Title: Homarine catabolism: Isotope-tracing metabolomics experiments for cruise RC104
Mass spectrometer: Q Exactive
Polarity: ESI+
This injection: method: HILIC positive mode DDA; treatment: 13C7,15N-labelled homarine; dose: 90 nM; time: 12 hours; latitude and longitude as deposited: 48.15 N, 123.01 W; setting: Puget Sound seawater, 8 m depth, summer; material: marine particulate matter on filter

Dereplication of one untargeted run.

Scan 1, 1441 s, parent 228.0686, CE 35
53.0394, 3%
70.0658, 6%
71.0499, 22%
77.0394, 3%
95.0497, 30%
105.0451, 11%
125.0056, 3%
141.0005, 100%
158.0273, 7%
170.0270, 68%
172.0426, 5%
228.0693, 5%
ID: C10H14NO3S+; most likely C10H13NO3S as [M+H]+. No structure assigned. Class: Benzene and substituted derivatives.
Assigned peaks: 70.0658: C4H8N+ (loss of C6H6O3S) | 71.0499: C4H7O+ (loss of C6H7NO2S) | 95.0497: C6H7O+ (loss of C4H7NO2S) | 141.0005: C6H5O2S+ (loss of C4H9NO) | 158.0273: C6H8NO2S+ (loss of C4H6O) | 170.0270: C7H8NO2S+ (loss of C3H6O) | 172.0426: C7H10NO2S+ (loss of C3H4O) | 228.0693: precursor
Possible structures for C10H13NO3S [M+H]+ (probability): N-(3-oxobutyl)benzenesulfonamide, CC(=O)CCNS(=O)(=O)c1ccccc1 0.17 | not listed 0.83

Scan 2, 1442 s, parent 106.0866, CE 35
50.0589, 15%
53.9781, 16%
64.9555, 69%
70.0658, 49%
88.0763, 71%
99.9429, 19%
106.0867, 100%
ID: Ion formula C4H12NO2+; adduct and structure open. This ion alone may not settle the call.
Assigned peaks: 70.0658: C4H8N+ (loss of 2 H2O) | 88.0763: C4H10NO+ (loss of H2O) | 106.0867: precursor

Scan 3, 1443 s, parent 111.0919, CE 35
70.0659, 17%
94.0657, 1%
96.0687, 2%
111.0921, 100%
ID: Ion formula C6H11N2+; adduct and structure open.
Assigned peaks: 70.0659: C4H8N+ (loss of C2H3N) | 111.0921: precursor

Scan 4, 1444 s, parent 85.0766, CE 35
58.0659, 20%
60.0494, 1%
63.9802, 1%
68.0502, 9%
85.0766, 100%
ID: Ion formula C4H9N2+; adduct and structure open.
Assigned peaks: 58.0659: C3H8N+ (loss of HCN) | 68.0502: C4H6N+ (loss of NH3) | 85.0766: precursor

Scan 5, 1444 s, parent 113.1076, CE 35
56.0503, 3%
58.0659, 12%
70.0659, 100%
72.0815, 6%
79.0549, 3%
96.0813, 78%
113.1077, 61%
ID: C6H13N2+; most likely C6H12N2 as [M+H]+. No structure assigned.
Assigned peaks: 58.0659: C3H8N+ (loss of C3H5N) | 70.0659: C4H8N+ (loss of C2H5N) | 72.0815: C4H10N+ (loss of C2H3N) | 96.0813: C6H10N+ (loss of NH3) | 113.1077: precursor

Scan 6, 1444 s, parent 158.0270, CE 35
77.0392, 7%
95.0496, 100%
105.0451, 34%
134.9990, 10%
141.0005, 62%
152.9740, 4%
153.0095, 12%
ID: [M+H]+ of Benzenesulfonamide (C6H7NO2S); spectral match. N=S(=O)(O)c1ccccc1.
Assigned peaks: 77.0392: C6H5+ phenyl | 95.0496: C6H7O+ (loss of HNOS) | 141.0005: C6H5O2S+ (loss of NH3)

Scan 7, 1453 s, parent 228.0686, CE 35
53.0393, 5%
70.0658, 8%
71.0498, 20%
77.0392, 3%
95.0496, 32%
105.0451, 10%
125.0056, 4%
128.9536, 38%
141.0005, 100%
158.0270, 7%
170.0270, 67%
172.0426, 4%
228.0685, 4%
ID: C10H14NO3S+; most likely C10H13NO3S as [M+H]+. No structure assigned. Class: Benzene and substituted derivatives.
Assigned peaks: 53.0393: C4H5+ (loss of C6H9NO3S) | 70.0658: C4H8N+ (loss of C6H6O3S) | 71.0498: C4H7O+ (loss of C6H7NO2S) | 95.0496: C6H7O+ (loss of C4H7NO2S) | 141.0005: C6H5O2S+ (loss of C4H9NO) | 158.0270: C6H8NO2S+ (loss of C4H6O) | 170.0270: C7H8NO2S+ (loss of C3H6O) | 172.0426: C7H10NO2S+ (loss of C3H4O) | 228.0685: precursor
Possible structures for C10H13NO3S [M+H]+ (probability): N-(3-oxobutyl)benzenesulfonamide, CC(=O)CCNS(=O)(=O)c1ccccc1 0.17 | not listed 0.83

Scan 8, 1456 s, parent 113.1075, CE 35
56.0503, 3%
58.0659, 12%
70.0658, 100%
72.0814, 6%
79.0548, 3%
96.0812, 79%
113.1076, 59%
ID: C6H13N2+; most likely C6H12N2 as [M+H]+. No structure assigned.
Assigned peaks: 58.0659: C3H8N+ (loss of C3H5N) | 70.0658: C4H8N+ (loss of C2H5N) | 72.0814: C4H10N+ (loss of C2H3N) | 96.0812: C6H10N+ (loss of NH3) | 113.1076: precursor

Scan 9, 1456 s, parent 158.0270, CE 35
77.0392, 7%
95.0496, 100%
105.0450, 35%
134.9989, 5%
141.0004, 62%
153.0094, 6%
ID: C6H7NO2S, seen as [M+H]+. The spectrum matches Benzenesulfonamide, N=S(=O)(O)c1ccccc1 (MSI level 2).
Assigned peaks: 77.0392: C6H5+ phenyl | 95.0496: C6H7O+ (loss of HNOS) | 141.0004: C6H5O2S+ (loss of NH3)

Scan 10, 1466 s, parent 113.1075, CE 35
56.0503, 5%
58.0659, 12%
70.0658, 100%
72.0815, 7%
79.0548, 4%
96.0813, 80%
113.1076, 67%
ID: C6H13N2+; most likely C6H12N2 as [M+H]+. No structure assigned.
Assigned peaks: 56.0503: C3H6N+ (loss of C3H7N) | 58.0659: C3H8N+ (loss of C3H5N) | 70.0658: C4H8N+ (loss of C2H5N) | 72.0815: C4H10N+ (loss of C2H3N) | 96.0813: C6H10N+ (loss of NH3) | 113.1076: precursor

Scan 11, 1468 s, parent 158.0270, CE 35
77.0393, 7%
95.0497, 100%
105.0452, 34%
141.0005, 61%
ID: C6H7NO2S, seen as [M+H]+. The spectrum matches Benzenesulfonamide, N=S(=O)(O)c1ccccc1 (MSI level 2). Isomers are not excluded.
Assigned peaks: 77.0393: C6H5+ phenyl | 95.0497: C6H7O+ (loss of HNOS) | 141.0005: C6H5O2S+ (loss of NH3)

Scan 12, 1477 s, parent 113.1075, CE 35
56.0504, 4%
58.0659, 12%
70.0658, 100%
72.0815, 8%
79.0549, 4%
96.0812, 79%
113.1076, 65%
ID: C6H13N2+; most likely C6H12N2 as [M+H]+. No structure assigned.
Assigned peaks: 58.0659: C3H8N+ (loss of C3H5N) | 70.0658: C4H8N+ (loss of C2H5N) | 72.0815: C4H10N+ (loss of C2H3N) | 96.0812: C6H10N+ (loss of NH3) | 113.1076: precursor

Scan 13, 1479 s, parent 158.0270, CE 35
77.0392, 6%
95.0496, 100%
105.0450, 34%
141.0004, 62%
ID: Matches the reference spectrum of Benzenesulfonamide. Formula C6H7NO2S, ion [M+H]+, structure N=S(=O)(O)c1ccccc1. Regioisomers cannot be ruled out by MS2.
Assigned peaks: 77.0392: C6H5+ phenyl | 95.0496: C6H7O+ (loss of HNOS) | 141.0004: C6H5O2S+ (loss of NH3)

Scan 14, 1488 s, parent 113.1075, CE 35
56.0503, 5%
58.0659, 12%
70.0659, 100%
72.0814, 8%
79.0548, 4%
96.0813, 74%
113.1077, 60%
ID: C6H13N2+; most likely C6H12N2 as [M+H]+. No structure assigned.
Assigned peaks: 56.0503: C3H6N+ (loss of C3H7N) | 58.0659: C3H8N+ (loss of C3H5N) | 70.0659: C4H8N+ (loss of C2H5N) | 72.0814: C4H10N+ (loss of C2H3N) | 96.0813: C6H10N+ (loss of NH3) | 113.1077: precursor

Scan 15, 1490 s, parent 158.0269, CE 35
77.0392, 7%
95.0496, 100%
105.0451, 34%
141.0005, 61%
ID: [M+H]+, C6H7NO2S, N=S(=O)(O)c1ccccc1, Benzenesulfonamide [level 2] No standard was run, so an isomer is possible.
Assigned peaks: 77.0392: C6H5+ phenyl | 95.0496: C6H7O+ (loss of HNOS) | 141.0005: C6H5O2S+ (loss of NH3)

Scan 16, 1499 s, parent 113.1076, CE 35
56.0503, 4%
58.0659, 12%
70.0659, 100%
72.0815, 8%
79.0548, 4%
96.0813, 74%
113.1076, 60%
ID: C6H13N2+; most likely C6H12N2 as [M+H]+. No structure assigned.
Assigned peaks: 58.0659: C3H8N+ (loss of C3H5N) | 70.0659: C4H8N+ (loss of C2H5N) | 72.0815: C4H10N+ (loss of C2H3N) | 96.0813: C6H10N+ (loss of NH3) | 113.1076: precursor
